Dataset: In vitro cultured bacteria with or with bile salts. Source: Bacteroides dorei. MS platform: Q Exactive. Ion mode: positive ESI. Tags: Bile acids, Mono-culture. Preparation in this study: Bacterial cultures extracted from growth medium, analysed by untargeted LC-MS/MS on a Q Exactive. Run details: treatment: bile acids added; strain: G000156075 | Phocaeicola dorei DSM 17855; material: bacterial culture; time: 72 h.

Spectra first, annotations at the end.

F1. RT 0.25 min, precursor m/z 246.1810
up to 5%: 55.0547 [C4H7+ loss of C7H17N3O3], 60.0560, 73.0843, 84.0444 [C4H6NO+ loss of C7H18N2O2], 101.1074 [C5H13N2+ loss of C6H11NO3], 102.0550, 112.0869, 116.0707, 118.0863, 133.0609, 158.0923, 186.1239, 187.1079, 229.1295
5 to 25%: 70.0654 [C4H8N+ loss of C7H16N2O3], 85.0842, 86.0964 [C5H12N+ loss of C6H12N2O3], 129.1024 [C6H13N2O+ loss of C5H11NO2], 130.0501 [C5H8NO3+ loss of C6H16N2], 130.0865 [C6H12NO2+ loss of C5H12N2O], 147.0766 [C5H11N2O3+ loss of C6H13N], 147.1129 [C6H15N2O2+ loss of C5H9NO], 175.1190, 229.1545 [C11H21N2O3+ loss of NH3], 246.1810 [C11H24N3O3+ precursor]
over 25%: 72.0810 [C4H10N+ loss of C7H14N2O3], 84.0808 [C5H10N+ loss of C6H14N2O3], 148.0605
F2. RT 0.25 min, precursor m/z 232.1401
up to 5%: 55.0547 [C4H7+ loss of C4H11N5O3], 69.0702 [C5H9+ loss of C3H9N5O3], 71.0687, 73.0843, 74.0602, 87.0997, 100.0505 [C3H6N3O+ loss of C5H12N2O2], 115.0867 [C5H11N2O+ loss of C3H7N3O2], 119.0897, 132.0657, 175.1191 [C6H15N4O2+ loss of C2H3NO], 198.0876
5 to 25%: 60.0560, 84.0808 [C5H10N+ loss of C3H8N4O3], 112.0870 [C5H10N3+ loss of C3H8N2O3], 116.0707 [C5H10NO2+ loss of C3H8N4O], 118.0863 [C5H12NO2+ loss of C3H6N4O], 120.0656 [C4H10NO3+ loss of C4H8N4], 129.1024 [C6H13N2O+ loss of C2H5N3O2], 133.0610 [C4H9N2O3+ loss of C4H9N3], 158.0924 [C6H12N3O2+ loss of C2H6N2O], 172.1080 [C7H14N3O2+ loss of CH4N2O], 173.0922 [C7H13N2O3+ loss of CH5N3], 215.1137 [C8H15N4O3+ loss of NH3]
over 25%: 70.0654 [C4H8N+ loss of C4H10N4O3], 72.0810 [C4H10N+ loss of C4H8N4O3], 86.0965 [C5H12N+ loss of C3H6N4O3], 232.1403 [C8H18N5O3+ precursor]
F3. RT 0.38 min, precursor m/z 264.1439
5 to 25%: 56.0499 [C3H6N+], 70.0290 [C3H4NO+ loss of C8H18O5], 72.0810 [C4H10N+ loss of C7H12O6], 84.0808 [C5H10N+ loss of C6H12O6], 87.0998, 88.0393 [C3H6NO2+ loss of C8H16O4], 116.0707 [C5H10NO2+ loss of C6H12O4], 120.0808 [C8H10N+ loss of C3H12O6], 122.0714, 129.1024, 131.0579, 133.0320, 154.0499, 182.1178 [C10H16NO2+ loss of CH6O4], 187.1079, 201.1320, 219.0796, 229.1264, 247.1371
over 25%: 70.0654 [C4H8N+ loss of C7H14O6], 86.0964 [C5H12N+ loss of C6H10O6], 104.0528, 150.0584, 171.0764, 200.1284 [C10H18NO3+ loss of CH2O2 + H2O], 218.1385 [C10H20NO4+ loss of CH2O2], 228.1229 [C11H18NO4+ loss of 2 H2O], 246.1334 [C11H20NO5+ loss of H2O]
F4. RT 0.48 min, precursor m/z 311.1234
up to 5%: 72.0810, 86.0964 [C5H12N+], 116.0707 [C5H10NO2+ loss of C9H9NO4], 119.0493 [C8H7O+ loss of C6H12N2O5], 123.0441 [C7H7O2+ loss of C7H12N2O4], 129.1023 [C6H13N2O+ loss of C8H6O5], 147.0441 [C9H7O2+ loss of C5H12N2O4], 166.0582, 169.1335, 275.1022
5 to 25%: 70.0653, 84.0808 [C5H10N+], 102.0549 [C4H8NO2+], 107.0491 [C7H7O+ hydroxybenzyl], 120.0808 [C8H10N+ phenylalanine immonium], 137.0792, 153.0658 [C7H9N2O2+ loss of C7H10O4], 183.0847, 202.0865 [C12H12NO2+ loss of C2H7NO4], 213.1234 [C10H17N2O3+ loss of C4H2O3], 248.1111, 294.1163
over 25%: 84.0444 [C4H6NO+], 136.0759 [C8H10NO+ tyrosine immonium], 165.0546 [C9H9O3+ loss of C5H10N2O3], 182.0813 [C9H12NO3+ loss of C5H7NO3], 247.1075 [C13H15N2O3+ loss of CH2O2 + H2O], 293.1128 [C14H17N2O5+ loss of H2O]
F5. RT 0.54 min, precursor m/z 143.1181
up to 5%: 72.0810, 84.0445, 98.0600, 98.0965, 120.0237
5 to 25%: 69.0702 [C5H9+ loss of C2H6N2O], 75.0555 [C2H7N2O+ loss of C5H8], 84.9598, 87.0998, 99.0440, 100.1120 [C6H14N+ loss of HNCO], 114.1153, 126.0915 [C7H12NO+ loss of NH3], 143.1181 [C7H15N2O+ precursor]
over 25%: 86.0965 [C5H12N+ loss of C2H3NO]
F6. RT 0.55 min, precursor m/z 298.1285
5 to 25%: 70.0654 [C4H8N+], 72.0810 [C4H10N+], 84.0809 [C5H10N+], 86.0965 [C5H12N+], 87.0315, 91.0542 [C7H7+], 108.0444 [C6H6NO+ loss of C8H14O5], 110.0714, 112.0506, 129.1025, 130.0654 [C9H8N+ loss of C5H12O6], 131.0579, 132.0810 [C9H10N+ loss of C5H10O6], 144.0809 [C10H10N+ loss of C4H10O6], 156.0812 [C11H10N+ loss of C3H10O6], 166.0862 [C9H12NO2+ loss of C5H8O4], 185.0535, 198.0917 [C13H12NO+ loss of CH8O5], 216.1019 [C13H14NO2+ loss of CH6O4], 235.1159, 244.0967 [C14H14NO3+ loss of 3 H2O], 252.1228 [C13H18NO4+ loss of CH2O2], 263.1109, 281.1214
over 25%: 120.0809 [C8H10N+ loss of C6H10O6], 234.1124 [C13H16NO3+ loss of CH2O2 + H2O], 262.1073 [C14H16NO4+ loss of 2 H2O], 280.1179 [C14H18NO5+ loss of H2O]
F7. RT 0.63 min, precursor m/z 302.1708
up to 5%: 75.0555 [C2H7N2O+], 104.0528, 110.0714, 127.0503 [C5H7N2O2+ loss of C8H17NO3], 127.0867, 129.1023 [C6H13N2O+ loss of C7H11NO4], 132.1020 [C6H14NO2+ loss of C7H10N2O3], 144.1213, 159.1127
5 to 25%: 70.0654 [C4H8N+], 72.0810 [C4H10N+], 84.0808 [C5H10N+], 86.0601 [C4H8NO+], 116.0707 [C5H10NO2+ loss of C8H14N2O3], 133.0690, 171.1127 [C8H15N2O2+ loss of C5H9NO3], 173.0921 [C7H13N2O3+ loss of C6H11NO2]
over 25%: 86.0964 [C5H12N+], 132.0657 [C5H10NO3+ loss of C8H14N2O2], 143.1180 [C7H15N2O+ loss of C6H9NO4]
F8. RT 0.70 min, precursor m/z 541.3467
up to 5%: 157.1085 [C6H13N4O+], 158.0925 [C6H12N3O2+], 213.1233 [C10H17N2O3+]
5 to 25%: 69.0702 [C5H9+], 84.0809 [C5H10N+], 112.0870 [C5H10N3+], 113.0711 [C5H9N2O+], 115.0867 [C5H11N2O+], 127.0867 [C6H11N2O+], 129.1024 [C6H13N2O+], 140.0822 [C6H10N3O+], 155.0816 [C7H11N2O2+], 157.0977 [C7H13N2O2+], 172.1079 [C7H14N3O2+], 186.1688, 197.1037 [C8H13N4O2+], 213.1604 [C11H21N2O2+], 214.1298 [C8H16N5O2+], 255.1452 [C11H19N4O3+], 296.1719 [C13H22N5O3+], 312.1532, 444.2944
over 25%: 70.0654 [C4H8N+], 72.0810 [C4H10N+], 86.0965 [C5H12N+], 116.0708 [C5H10NO2+], 185.1652 [C10H21N2O+], 541.3471 [C24H45N8O6+ precursor]
F9. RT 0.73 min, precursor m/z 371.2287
up to 5%: 74.0602, 85.0843, 102.0549, 130.0502, 136.0760, 148.1162, 155.0816, 156.0768, 169.1337, 198.1321, 260.1239
5 to 25%: 72.0810, 86.0600, 110.0714, 112.0870, 116.0708, 129.0661, 141.0661, 253.1158
over 25%: 70.0654 [C4H8N+], 84.0445 [C4H6NO+], 84.0808 [C5H10N+], 86.0965 [C5H12N+], 129.1024 [C6H13N2O+], 130.0865 [C6H12NO2+], 147.1130 [C6H15N2O2+], 197.1289 [C10H17N2O2+ loss of C7H14N2O3], 371.2285 [C17H31N4O5+ precursor]
F10. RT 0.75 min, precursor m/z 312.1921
up to 5%: 56.0500, 60.0448, 71.0689, 74.0603, 102.0550, 136.0763 [C8H10NO+ loss of C7H16N2O3], 180.0885, 198.1326, 312.1920 [C15H26N3O4+ precursor]
5 to 25%: 72.0810 [C4H10N+], 84.0446 [C4H6NO+], 84.0809 [C5H10N+], 86.0965 [C5H12N+], 110.0714 [C5H8N3+], 120.0808 [C8H10N+ loss of C7H16N2O4], 129.1024 [C6H13N2O+ loss of C9H13NO3], 170.1368, 199.0694, 213.1236 [C10H17N2O3+ loss of C5H9NO], 215.1387 [C10H19N2O3+ loss of C5H7NO]
over 25%: 70.0654 [C4H8N+], 116.0708 [C5H10NO2+ loss of C10H16N2O2], 169.1336 [C9H17N2O+ loss of C6H9NO3], 197.1288 [C10H17N2O2+ loss of C5H9NO2]
F11. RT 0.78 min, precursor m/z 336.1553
up to 5%: 60.0448, 84.0445 [C4H6NO+], 87.0999, 121.0844, 127.0504, 132.1022, 155.0452, 173.0923, 178.1058, 189.0874, 205.0975 [C11H13N2O2+ loss of C5H9NO3]
5 to 25%: 70.0654 [C4H8N+], 72.0810 [C4H10N+], 84.0809 [C5H10N+], 86.0601 [C4H8NO+], 86.0965 [C5H12N+], 116.0707 [C5H10NO2+], 129.1024 [C6H13N2O+], 133.0691, 136.0761 [C8H10NO+]
over 25%: 120.0809 [C8H10N+], 132.0658 [C5H10NO3+], 177.1024 [C10H13N2O+ loss of C6H9NO4]
F12. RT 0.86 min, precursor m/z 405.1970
up to 5%: 89.0709 [C3H9N2O+], 103.0584, 157.0972 [C7H13N2O2+], 244.1375
5 to 25%: 72.0811 [C4H10N+], 74.0603 [C3H8NO+], 84.0809 [C5H10N+], 110.0714 [C5H8N3+], 116.0708 [C5H10NO2+], 130.0502 [C5H8NO3+], 132.1022 [C6H14NO2+], 141.0661 [C6H9N2O2+], 146.0642, 159.0766 [C6H11N2O3+], 170.0450 [C7H8NO4+], 187.0718 [C7H11N2O4+], 197.1290 [C10H17N2O2+], 246.1088 [C9H16N3O5+ loss of C7H13NO3]
over 25%: 60.0448 [C2H6NO+], 70.0654 [C4H8N+], 84.0445 [C4H6NO+], 86.0965 [C5H12N+], 102.0550 [C4H8NO2+], 117.0659 [C4H9N2O2+], 129.1024 [C6H13N2O+], 145.0610 [C5H9N2O3+], 243.1338 [C11H19N2O4+ loss of C5H10N2O4], 274.1032 [C10H16N3O6+ loss of C6H13NO2]
F13. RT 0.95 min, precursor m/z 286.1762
up to 5%: 69.0701, 84.0445, 87.0998, 110.0714, 118.0863, 174.0877 [C6H12N3O3+ loss of C7H12O], 183.1130, 185.1651, 229.1548 [C11H21N2O3+ loss of C2H3NO], 286.1757 [C13H24N3O4+ precursor]
5 to 25%: 72.0810, 84.0809, 117.0740, 127.0868 [C6H11N2O+ loss of C7H13NO3], 129.1024, 143.1181 [C7H15N2O+ loss of C6H9NO3], 155.0816 [C7H11N2O2+ loss of C6H13NO2], 171.1127 [C8H15N2O2+ loss of C5H9NO2], 174.0957
over 25%: 70.0654 [C4H8N+], 86.0965, 116.0707 [C5H10NO2+ loss of C8H14N2O2], 173.0922 [C7H13N2O3+ loss of C6H11NO]
F14. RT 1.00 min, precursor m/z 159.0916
up to 5%: 56.9427, 88.9684, 106.9920, 114.0914, 115.0543, 117.0574, 125.0028, 125.9611, 131.0687, 141.9589, 149.9849, 153.9560
5 to 25%: 55.9349, 72.0810, 72.9374, 90.9477, 107.9505, 128.9509, 130.0654 [C9H8N+ loss of CH3N], 131.9745, 133.0843, 135.9457, 142.0654 [C10H8N+ loss of NH3], 146.9615
over 25%: 113.9638, 118.0652 [C8H8N+ loss of C2H3N], 132.0810 [C9H10N+ loss of HCN], 159.0917 [C10H11N2+ precursor]
F15. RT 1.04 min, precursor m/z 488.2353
up to 5%: 87.0636, 110.0717, 130.0504 [C5H8NO3+], 171.1133, 172.0800, 173.0920, 189.0872, 240.1350, 285.1236, 300.1200
5 to 25%: 68.0499 [C4H6N+], 70.0655 [C4H8N+], 72.0810 [C4H10N+], 84.0446 [C4H6NO+], 84.0809 [C5H10N+], 116.0708 [C5H10NO2+], 129.1024 [C6H13N2O+], 143.1181 [C7H15N2O+], 148.0607 [C5H10NO4+], 188.0707 [C11H10NO2+], 205.0820 [C7H13N2O5+], 229.1544 [C11H21N2O3+], 319.1329
over 25%: 86.0601 [C4H8NO+], 86.0965 [C5H12N+], 143.0818 [C6H11N2O2+], 171.0764 [C7H11N2O3+], 318.1295 [C12H20N3O7+ loss of C8H14N2O2]
F16. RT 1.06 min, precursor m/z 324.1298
up to 5%: 84.0809, 86.0319, 110.0714, 120.0810, 130.0654, 181.0974, 195.0882, 324.1294 [C13H18N5O5+ precursor]
5 to 25%: 57.0340 [C3H5O+], 70.0654 [C4H8N+], 86.0965 [C5H12N+], 97.0285 [C5H5O2+], 116.0708 [C5H10NO2+], 137.0654, 141.0549 [C7H9O3+ loss of C6H9N5O2], 183.1495, 189.0761 [C8H13O5+ loss of C5H5N5], 211.1444, 213.1236 [C10H17N2O3+ loss of C3HN3O2]
over 25%: 85.0285 [C4H5O2+], 136.0621 [C5H6N5+ loss of C8H12O5]
F17. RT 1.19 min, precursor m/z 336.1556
up to 5%: 68.0497, 84.0808, 116.0707 [C5H10NO2+], 121.0843, 129.1024 [C6H13N2O+], 136.0759, 138.0528, 173.0557, 178.1058, 182.0811, 205.0974
5 to 25%: 70.0654 [C4H8N+], 72.0810 [C4H10N+], 86.0600 [C4H8NO+], 86.0964 [C5H12N+], 133.0691, 166.0862 [C9H12NO2+ loss of C7H10N2O3], 239.1364
over 25%: 120.0809 [C8H10N+], 132.0657 [C5H10NO3+], 177.1023 [C10H13N2O+ loss of C6H9NO4]
F18. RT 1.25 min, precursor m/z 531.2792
5 to 25%: 70.0654 [C4H8N+], 72.0811 [C4H10N+], 84.0444 [C4H6NO+], 84.0809 [C5H10N+], 116.0707 [C5H10NO2+], 127.0867 [C6H11N2O+], 129.1025 [C6H13N2O+], 131.0817 [C5H11N2O2+], 159.0761 [C6H11N2O3+], 171.1132 [C8H15N2O2+], 226.1186 [C10H16N3O3+], 227.1026 [C10H15N2O4+], 228.0975 [C9H14N3O4+], 230.1139 [C9H16N3O4+], 254.1140 [C11H16N3O4+], 344.1652, 362.1755
over 25%: 74.0602 [C3H8NO+], 86.0601 [C4H8NO+], 86.0965 [C5H12N+], 143.0816 [C6H11N2O2+], 143.1182 [C7H15N2O+], 171.0764 [C7H11N2O3+], 173.0923 [C7H13N2O3+], 191.1028 [C7H15N2O4+], 272.1237 [C11H18N3O5+], 343.1613 [C14H23N4O6+ loss of C8H16N2O3], 361.1716 [C14H25N4O7+ loss of C8H14N2O2]
F19. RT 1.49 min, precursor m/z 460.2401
5 to 25%: 51.0593, 54.9118, 73.0571, 84.0447 [C4H6NO+], 84.0810 [C5H10N+], 87.1000, 110.0715 [C5H8N3+], 116.0710 [C5H10NO2+], 129.0662 [C5H9N2O2+], 143.1182 [C7H15N2O+], 177.0876 [C6H13N2O4+], 185.0929 [C8H13N2O3+], 201.1240 [C9H17N2O3+], 214.1187 [C9H16N3O3+], 218.7758, 291.1389, 382.7953
over 25%: 70.0654 [C4H8N+], 72.0810 [C4H10N+], 86.0601 [C4H8NO+], 86.0965 [C5H12N+], 129.1026 [C6H13N2O+], 143.0816 [C6H11N2O2+], 159.0768 [C6H11N2O3+], 171.0766 [C7H11N2O3+], 272.1237 [C11H18N3O5+ loss of C8H16N2O3], 290.1345 [C11H20N3O6+ loss of C8H14N2O2]
F20. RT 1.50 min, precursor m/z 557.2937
5 to 25%: 50.0723, 58.9739, 68.0351, 70.0654 [C4H8N+], 72.0810 [C4H10N+], 84.0444 [C4H6NO+], 90.8901, 110.0714 [C5H8N3+], 148.0608 [C5H10NO4+], 195.0714, 205.0821 [C7H13N2O5+], 222.1233 [C11H16N3O2+], 368.4223, 387.8524, 397.9684, 443.9172, 454.9886, 557.2930 [C24H41N6O9+ precursor]
over 25%: 84.0808 [C5H10N+], 86.0965 [C5H12N+], 129.1024 [C6H13N2O+], 240.1344 [C11H18N3O3+]
F21. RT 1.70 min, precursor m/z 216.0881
up to 5%: 84.0809, 129.1021, 136.0621, 149.0649, 169.0974
5 to 25%: 70.0654, 82.0369, 86.0965, 148.0619 [C6H6N5+ loss of C4H4O], 188.0935 [C9H10N5+ loss of CO]
over 25%: 72.0810, 81.0336 [C5H5O+ loss of C5H5N5], 216.0880 [C10H10N5O+ precursor]
F22. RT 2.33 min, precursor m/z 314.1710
up to 5%: 70.0654 [C4H8N+], 72.0810 [C4H10N+], 84.0809, 87.0998, 116.0707, 129.1025, 156.0847, 203.1393
5 to 25%: 84.0445 [C4H6NO+], 133.1055, 183.0767 [C8H11N2O3+ loss of C6H13NO2]
over 25%: 86.0965 [C5H12N+], 132.1022 [C6H14NO2+ loss of C8H10N2O3], 155.0816 [C7H11N2O2+ loss of C7H13NO3]

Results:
F1 (246.1810): Ion C11H24N3O3+, likely [M+H]+ of C11H23N3O3; structure open. Likely class: Carboxylic acids and derivatives.
Chance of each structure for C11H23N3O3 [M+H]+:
  Valyllysine, CC(C)C(N)C(=O)NC(CCCCN)C(=O)O, p=39%
  Lysylvaline, CC(C)C(NC(=O)C(N)CCCCN)C(=O)O, p=5%
  none of these, p=56%
F2 (232.1401): Ion C8H18N5O3+, likely [M+H]+ of C8H17N5O3; structure open. Likely class: Carboxylic acids and derivatives.
Chance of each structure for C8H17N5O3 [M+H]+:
  Gly-Arg, N=C(N)NCCCC(NC(=O)CN)C(=O)O, p=33%
  Arginylglycine, N=C(N)NCCCC(N)C(=O)NCC(=O)O, p=7%
  none of these, p=60%
F3 (264.1439): Ion C11H22NO6+, likely [M+H]+ of C11H21NO6; structure open. Likely class: Carboxylic acids and derivatives.
Chance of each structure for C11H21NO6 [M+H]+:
  CC(C)CC(NCC(=O)C(O)C(O)CO)C(=O)O, p=13%
  none of these, p=87%
F4 (311.1234): Putatively alpha-Glutamyl-Tyrosine (C14H18N2O6, [M+H]+): NC(CCC(=O)O)C(O)=NC(Cc1ccc(O)cc1)C(=O)O Regioisomers cannot be ruled out by MS2. (Carboxylic acids and derivatives)
F5 (143.1181): Ion formula C7H15N2O+; adduct and structure open. Likely class: Carboxylic acids and derivatives.
F6 (298.1285): Ion C14H20NO6+, likely [M+H]+ of C14H19NO6; structure open. Likely class: Carboxylic acids and derivatives.
Chance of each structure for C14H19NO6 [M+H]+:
  O=C(O)C(Cc1ccccc1)NCC1(O)OCC(O)C1O, p=24%
  O=C(O)C(Cc1ccccc1)NCC(=O)C(O)C(O)CO, p=19%
  none of these, p=57%
F7 (302.1708): Ion C13H24N3O5+, likely [M+H]+ of C13H23N3O5; structure open. Likely class: Carboxylic acids and derivatives.
Chance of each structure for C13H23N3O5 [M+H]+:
  CC(C)CC(NC(=O)CN)C(=O)N1CC(O)CC1C(=O)O, p=27%
  CCC(C)C(NC(=O)CN)C(=O)N1CC(O)CC1C(=O)O (in silico), p=6%
  none of these, p=67%
F8 (541.3467): Ion C24H45N8O6+, likely [M+H]+ of C24H44N8O6; structure open. Likely class: Polypeptides.
F9 (371.2287): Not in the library, but it fragments like PyroGlu-Pro-Lys (NCCCCC(NC(=O)C1CCCN1C(=O)C1CCC(=O)N1)C(=O)O) offset by +16.0313 = +CH4. 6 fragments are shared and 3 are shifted. So [M+H]+ of C17H30N4O5. The scaffold is a hypothesis.
F10 (312.1921): Ion C15H26N3O4+, likely [M+H]+ of C15H25N3O4; structure open.
Chance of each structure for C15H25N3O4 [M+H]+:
  Pro-Val-Pro, CC(C)C(NC(=O)C1CCCN1)C(=O)N1CCCC1C(=O)O, p=30%
  Val-pro-pro, CC(C)C(N)C(=O)N1CCCC1C(=O)N1CCCC1C(=O)O, p=12%
  none of these, p=58%
F11 (336.1553): Ion C16H22N3O5+, likely [M+H]+ of C16H21N3O5; structure open. Likely class: Carboxylic acids and derivatives.
Chance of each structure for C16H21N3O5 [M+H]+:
  NCC(=O)NC(Cc1ccccc1)C(=O)N1CC(O)CC1C(=O)O (in silico), p=13%
  NC(Cc1ccccc1)C(=O)NCC(=O)N1CC(O)CC1C(=O)O (in silico), p=8%
  none of these, p=79%
F12 (405.1970): Ion C16H29N4O8+, likely [M+H]+ of C16H28N4O8; structure open.
F13 (286.1762): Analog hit: H-Gly-Gly-Pro-OH | NCC(=O)NCC(=O)N1CCCC1C(=O)O | [M+H]+ | delta +56.0626 | +C4H8. 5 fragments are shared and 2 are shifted. Likely C13H23N3O4, observed as [M+H]+. The formula is firmer than the structure.
F14 (159.0916): Ion formula C10H11N2+; adduct and structure open. May be an in-source fragment.
F15 (488.2353): Ion C20H34N5O9+, likely [M+H]+ of C20H33N5O9; structure open.
Chance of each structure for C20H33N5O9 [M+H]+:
  CC(C)CC(NC(=O)CN)C(=O)N1CC(O)CC1C(=O)NCC(=O)NC(CCC(=O)O)C(=O)O, p=24%
  none of these, p=76%
F16 (324.1298): Ion C13H18N5O5+, likely [M+H]+ of C13H17N5O5; structure open. Likely class: Purine nucleosides.
Chance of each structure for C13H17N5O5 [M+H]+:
  CCC(=O)OC1C(O)C(CO)OC1n1cnc2c(N)ncnc21, p=23%
  CCOC1OC2C(CO)OC(n3cnc4c(N)ncnc43)C2O1, p=12%
  CCC(=O)OC1C(CO)OC(n2cnc3c(N)ncnc32)C1O, p=3%
  none of these, p=62%
F17 (336.1556): Ion C16H22N3O5+, likely [M+H]+ of C16H21N3O5; structure open. Likely class: Carboxylic acids and derivatives.
Chance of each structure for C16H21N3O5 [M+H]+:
  NCC(=O)NC(Cc1ccccc1)C(=O)N1CC(O)CC1C(=O)O (in silico), p=13%
  NC(Cc1ccccc1)C(=O)NCC(=O)N1CC(O)CC1C(=O)O (in silico), p=8%
  none of these, p=79%
F18 (531.2792): Ion C22H39N6O9+, likely [M+H]+ of C22H38N6O9; structure open. Likely class: Carboxylic acids and derivatives.
F19 (460.2401): Ion C19H34N5O8+, likely [M+H]+ of C19H33N5O8; structure open. Likely class: Carboxylic acids and derivatives.
F20 (557.2937): Ion formula C24H41N6O9+; adduct and structure open. Likely class: Polypeptides.
F21 (216.0881): Ion formula C10H10N5O+; adduct and structure open. Likely class: Imidazopyrimidines.
F22 (314.1710): Ion C14H24N3O5+, likely [M+H]+ of C14H23N3O5; structure open.
Chance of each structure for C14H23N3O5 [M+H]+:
  CCC(C)C(NC(=O)C(C)NC(=O)C1CCC(=O)N1)C(=O)O (in silico), p=8%
  CC(C)CC(NC(=O)C(C)NC(=O)C1CCC(=O)N1)C(=O)O (in silico), p=3%
  none of these, p=89%
